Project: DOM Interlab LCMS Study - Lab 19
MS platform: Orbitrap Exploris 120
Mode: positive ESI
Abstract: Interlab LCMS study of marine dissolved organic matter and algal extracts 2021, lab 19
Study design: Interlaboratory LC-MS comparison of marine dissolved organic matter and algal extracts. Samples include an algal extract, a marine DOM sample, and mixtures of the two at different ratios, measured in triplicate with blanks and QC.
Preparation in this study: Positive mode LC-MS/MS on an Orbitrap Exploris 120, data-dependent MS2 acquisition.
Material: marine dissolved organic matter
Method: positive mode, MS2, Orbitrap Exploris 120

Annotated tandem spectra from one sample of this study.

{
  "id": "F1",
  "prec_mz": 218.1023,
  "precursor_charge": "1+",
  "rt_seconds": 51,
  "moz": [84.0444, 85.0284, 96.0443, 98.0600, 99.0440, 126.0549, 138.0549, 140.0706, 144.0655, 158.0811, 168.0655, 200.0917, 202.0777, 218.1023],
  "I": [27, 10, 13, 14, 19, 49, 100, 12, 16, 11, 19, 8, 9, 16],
  "label": ["C4H6NO+ (loss of C5H10O4)", "C4H5O2+ (loss of C5H11NO3)", "C5H6NO+ (loss of C4H10O4)", "C5H8NO+ (loss of C4H8O4)", "C5H7O2+ (loss of C4H9NO3)", "C6H8NO2+ (loss of C3H8O3)", "C7H8NO2+ (loss of C2H8O3)", "C7H10NO2+ (loss of C2H6O3)", "C6H10NO3+ (loss of C3H6O2)", "C7H12NO3+ (loss of C2H4O2)", "C8H10NO3+ (loss of CH6O2)", "C9H14NO4+ (loss of H2O)", "", "C9H16NO5+ (precursor)"]
}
The ion is C9H16NO5+. May be an in-source fragment. Confidence 1.00.

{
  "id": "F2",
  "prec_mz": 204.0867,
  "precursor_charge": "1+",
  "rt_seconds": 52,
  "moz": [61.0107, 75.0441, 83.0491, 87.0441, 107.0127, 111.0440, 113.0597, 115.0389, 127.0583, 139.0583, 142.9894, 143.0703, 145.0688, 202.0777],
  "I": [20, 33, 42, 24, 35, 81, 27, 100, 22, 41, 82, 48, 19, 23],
  "label": ["", "C3H7O2+ (loss of C5H7NO3)", "C5H7O+ (loss of C3H7NO4)", "C4H7O2+ (loss of C4H7NO3)", "", "C6H7O2+ (loss of C2H7NO3)", "C6H9O2+ (loss of C2H5NO3)", "C5H7O3+ (loss of C3H7NO2)", "", "", "", "C7H11O3+ (loss of CH3NO2)", "", ""]
}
The ion is C8H14NO5+. May be an in-source fragment. Confidence 0.99.

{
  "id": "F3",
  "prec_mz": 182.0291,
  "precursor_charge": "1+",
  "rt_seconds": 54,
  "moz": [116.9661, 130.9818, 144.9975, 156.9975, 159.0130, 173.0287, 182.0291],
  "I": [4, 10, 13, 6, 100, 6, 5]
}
Unknown.

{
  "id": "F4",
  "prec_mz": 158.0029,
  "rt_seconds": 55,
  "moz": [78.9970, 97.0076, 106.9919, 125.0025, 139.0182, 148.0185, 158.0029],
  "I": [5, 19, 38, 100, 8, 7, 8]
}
No confident match or formula.

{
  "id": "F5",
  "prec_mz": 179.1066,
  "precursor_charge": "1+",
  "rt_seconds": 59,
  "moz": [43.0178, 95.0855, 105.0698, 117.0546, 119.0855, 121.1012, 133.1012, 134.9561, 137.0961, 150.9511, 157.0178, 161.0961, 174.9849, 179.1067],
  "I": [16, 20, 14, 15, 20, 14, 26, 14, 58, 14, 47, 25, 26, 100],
  "label": ["C2H3O+ (loss of C9H12O)", "C7H11+ (loss of C4H4O2)", "C8H9+ (loss of C3H6O2)", "", "C9H11+ (loss of C2H4O2)", "", "C10H13+ (loss of CH2O2)", "", "", "", "", "C11H13O+ (loss of H2O)", "", "C11H15O2+ (precursor)"]
}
The ion is C11H15O2+. Confidence 0.98.

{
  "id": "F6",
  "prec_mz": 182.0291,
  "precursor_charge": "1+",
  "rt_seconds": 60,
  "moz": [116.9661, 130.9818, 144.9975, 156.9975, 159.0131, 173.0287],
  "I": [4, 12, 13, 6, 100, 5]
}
No annotation.

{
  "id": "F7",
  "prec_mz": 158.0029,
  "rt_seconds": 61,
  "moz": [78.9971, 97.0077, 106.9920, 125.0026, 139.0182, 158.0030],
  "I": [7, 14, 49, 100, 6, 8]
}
Unassigned.

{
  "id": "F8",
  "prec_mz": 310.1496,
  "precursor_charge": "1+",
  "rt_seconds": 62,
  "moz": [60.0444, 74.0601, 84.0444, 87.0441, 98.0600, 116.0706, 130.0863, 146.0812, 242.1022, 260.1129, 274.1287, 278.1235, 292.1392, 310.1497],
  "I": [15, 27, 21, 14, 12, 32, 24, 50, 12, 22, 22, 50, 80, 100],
  "label": ["C2H6NO+", "C3H8NO+", "C4H6NO+", "C4H7O2+", "C5H8NO+", "C5H10NO2+ (loss of C7H14O6)", "C6H12NO2+ (loss of C6H12O6)", "C6H12NO3+ (loss of C6H12O5)", "C11H16NO5+ (loss of CH8O3)", "C11H18NO6+ (loss of CH6O2)", "C12H20NO6+ (loss of 2 H2O)", "C11H20NO7+ (loss of CH4O)", "C12H22NO7+ (loss of H2O)", "C12H24NO8+ (precursor)"]
}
The ion is C12H24NO8+. Class: Organooxygen compounds. Confidence 1.00.
